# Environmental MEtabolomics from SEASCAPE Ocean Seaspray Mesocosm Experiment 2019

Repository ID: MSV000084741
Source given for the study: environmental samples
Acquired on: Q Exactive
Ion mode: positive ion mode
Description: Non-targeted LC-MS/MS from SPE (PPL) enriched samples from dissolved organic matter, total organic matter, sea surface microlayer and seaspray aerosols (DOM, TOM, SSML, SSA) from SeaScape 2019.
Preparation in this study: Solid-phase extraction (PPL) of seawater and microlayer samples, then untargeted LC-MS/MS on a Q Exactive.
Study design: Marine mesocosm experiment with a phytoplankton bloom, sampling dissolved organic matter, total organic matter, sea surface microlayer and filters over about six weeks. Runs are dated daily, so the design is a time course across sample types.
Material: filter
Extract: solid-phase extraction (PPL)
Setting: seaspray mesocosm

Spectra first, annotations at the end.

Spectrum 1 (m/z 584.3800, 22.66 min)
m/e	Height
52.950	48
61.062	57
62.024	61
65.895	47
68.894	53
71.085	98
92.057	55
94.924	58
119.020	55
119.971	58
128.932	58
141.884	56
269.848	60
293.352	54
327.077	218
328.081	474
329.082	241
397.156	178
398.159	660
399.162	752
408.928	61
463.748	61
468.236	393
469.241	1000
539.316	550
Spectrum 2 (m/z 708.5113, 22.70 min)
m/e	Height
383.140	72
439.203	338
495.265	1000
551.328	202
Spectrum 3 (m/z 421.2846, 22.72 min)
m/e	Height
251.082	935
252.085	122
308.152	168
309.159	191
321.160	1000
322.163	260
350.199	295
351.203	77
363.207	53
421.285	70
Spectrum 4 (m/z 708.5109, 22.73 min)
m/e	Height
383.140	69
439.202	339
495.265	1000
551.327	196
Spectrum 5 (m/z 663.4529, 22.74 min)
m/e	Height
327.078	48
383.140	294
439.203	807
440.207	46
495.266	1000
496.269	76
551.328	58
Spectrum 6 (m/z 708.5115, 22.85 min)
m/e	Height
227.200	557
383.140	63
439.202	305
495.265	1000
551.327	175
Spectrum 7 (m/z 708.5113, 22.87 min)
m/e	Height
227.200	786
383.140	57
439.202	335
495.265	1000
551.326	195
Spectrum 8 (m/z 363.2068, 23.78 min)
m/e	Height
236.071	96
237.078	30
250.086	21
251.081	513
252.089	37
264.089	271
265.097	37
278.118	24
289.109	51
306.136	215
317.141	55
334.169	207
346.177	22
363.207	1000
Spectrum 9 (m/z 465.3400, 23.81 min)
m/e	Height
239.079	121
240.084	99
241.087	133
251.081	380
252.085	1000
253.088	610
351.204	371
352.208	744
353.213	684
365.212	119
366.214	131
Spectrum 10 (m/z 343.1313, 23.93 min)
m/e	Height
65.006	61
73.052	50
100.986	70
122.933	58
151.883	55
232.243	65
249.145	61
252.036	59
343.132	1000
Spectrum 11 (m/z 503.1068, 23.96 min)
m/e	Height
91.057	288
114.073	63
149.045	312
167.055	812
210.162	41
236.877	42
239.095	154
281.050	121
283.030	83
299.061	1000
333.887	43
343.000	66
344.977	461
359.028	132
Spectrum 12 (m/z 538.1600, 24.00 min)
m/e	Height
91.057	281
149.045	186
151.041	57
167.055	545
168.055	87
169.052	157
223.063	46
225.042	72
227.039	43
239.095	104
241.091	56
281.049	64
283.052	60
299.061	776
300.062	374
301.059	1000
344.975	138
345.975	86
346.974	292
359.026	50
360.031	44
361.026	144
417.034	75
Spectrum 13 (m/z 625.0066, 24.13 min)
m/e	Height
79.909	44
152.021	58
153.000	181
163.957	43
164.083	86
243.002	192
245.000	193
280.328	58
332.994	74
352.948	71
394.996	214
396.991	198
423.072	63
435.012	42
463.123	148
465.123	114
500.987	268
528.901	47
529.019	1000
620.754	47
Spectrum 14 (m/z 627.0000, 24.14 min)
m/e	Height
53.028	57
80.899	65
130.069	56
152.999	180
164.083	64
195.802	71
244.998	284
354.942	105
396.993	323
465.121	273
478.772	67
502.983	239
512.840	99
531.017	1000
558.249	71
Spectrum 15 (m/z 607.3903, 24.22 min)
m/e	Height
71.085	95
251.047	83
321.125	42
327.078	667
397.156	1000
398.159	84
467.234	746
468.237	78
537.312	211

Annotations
1 (584.3800): Not annotated.
2 (708.5113): Unknown.
3 (421.2846): Ion C27H37N2O2+, likely [M+H]+ of C27H36N2O2; structure open.
Annotated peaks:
- 421.285 C27H37N2O2+ precursor
- 363.207 C23H27N2O2+ (loss of C4H10)
- 350.199 C22H26N2O2+•
- 321.160 C20H21N2O2+
- 309.159 C19H21N2O2+
- 308.152 C19H20N2O2+•
- 251.082 C15H11N2O2+
Chance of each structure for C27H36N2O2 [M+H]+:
- 10% 1-(2-ethylhexylamino)-4-(pentylamino)anthracene-9,10-dione, CCCCCNc1ccc(NCC(CC)CCCC)c2c1C(=O)c1ccccc1C2=O
- 9% CCCCCCCCNc1ccc(NCCCCC)c2c1C(=O)c1ccccc1C2=O (in silico)
- 9% CCCCC(CC)CNc1ccc(NCCC(C)C)c2c1C(=O)c1ccccc1C2=O
- 72% something else
4 (708.5109): Unassigned.
5 (663.4529): No annotation.
6 (708.5115): Unassigned.
7 (708.5113): No confident match or formula.
8 (363.2068): The ion is C23H27N2O2+. Class: Anthracenes.
Annotated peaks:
- 363.207 C23H27N2O2+ precursor
- 317.141 C21H19NO2+•
- 306.136 C19H18N2O2+•
- 278.118 C18H16NO2+ (loss of C5H11N)
- 265.097 C16H13N2O2+ (loss of C7H14)
- 264.089 C16H12N2O2+•
- 251.081 C15H11N2O2+
- 250.086 C16H12NO2+
- 236.071 C15H10NO2+
9 (465.3400): Unknown.
10 (343.1313): No confident match or formula.
11 (503.1068): Unknown.
12 (538.1600): Unassigned.
13 (625.0066): No annotation.
14 (627.0000): No annotation.
15 (607.3903): Ion C38H56O4P+, likely [M+H]+ of C38H55O4P; structure open. Class: Organic phosphoric acids and derivatives. Estimated probability 0.96.
Annotated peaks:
- 537.312 C33H46O4P+ (loss of C5H10)
- 467.234 C28H36O4P+
- 397.156 C23H26O4P+
- 327.078 C18H16O4P+
- 321.125 C17H22O4P+
- 251.047 C12H12O4P+
- 71.085 C5H11+
Chance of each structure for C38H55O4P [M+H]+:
- 11% CCC(C)(C)c1ccc(OP(=O)(Oc2ccccc2)Oc2ccc(C(C)(C)CC)cc2C(C)(C)CC)c(C(C)(C)CC)c1 (in silico)
- 5% CCC(C)(C)c1ccc(OP(=O)(Oc2ccc(C(C)(C)CC)cc2)Oc2ccc(C(C)(C)CC)cc2C(C)(C)CC)cc1 (in silico)
- 84% something else
